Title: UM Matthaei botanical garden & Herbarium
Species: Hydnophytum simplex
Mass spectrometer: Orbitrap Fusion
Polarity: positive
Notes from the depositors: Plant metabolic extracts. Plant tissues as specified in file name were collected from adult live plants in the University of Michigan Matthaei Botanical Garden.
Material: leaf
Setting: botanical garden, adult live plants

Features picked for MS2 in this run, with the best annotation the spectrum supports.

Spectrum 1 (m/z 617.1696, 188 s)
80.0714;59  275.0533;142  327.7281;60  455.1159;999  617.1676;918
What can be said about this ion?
Ion formula C24H34NaO17+; adduct and structure open.
Peaks: 617.1676 = C24H34NaO17+ precursor; 455.1159 = C18H24NaO12+; 275.0533 = C12H12NaO6+

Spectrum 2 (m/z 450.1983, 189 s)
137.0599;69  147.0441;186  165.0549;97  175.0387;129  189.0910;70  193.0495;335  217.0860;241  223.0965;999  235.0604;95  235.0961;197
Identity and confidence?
Ion C19H32NO11+, likely [M+NH4]+ of C19H28O11; structure open.
Peaks: 235.0961 = C13H15O4+; 235.0604 = C12H11O5+; 223.0965 = C12H15O4+; 217.0860 = C13H13O3+; 193.0495 = C10H9O4+; 189.0910 = C12H13O2+; 175.0387 = C10H7O3+; 165.0549 = C9H9O3+; 147.0441 = C9H7O2+; 137.0599 = C8H9O2+

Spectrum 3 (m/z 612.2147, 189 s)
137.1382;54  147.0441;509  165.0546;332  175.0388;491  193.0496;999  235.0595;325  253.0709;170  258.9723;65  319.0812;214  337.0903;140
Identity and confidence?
Ion C24H38NO17+, likely [M+NH4]+ of C24H34O17; structure open. Class: Prenol lipids.
Peaks: 319.0812 = C16H15O7+; 253.0709 = C12H13O6+; 235.0595 = C12H11O5+; 193.0496 = C10H9O4+; 175.0388 = C10H7O3+; 165.0546 = C9H9O3+; 147.0441 = C9H7O2+
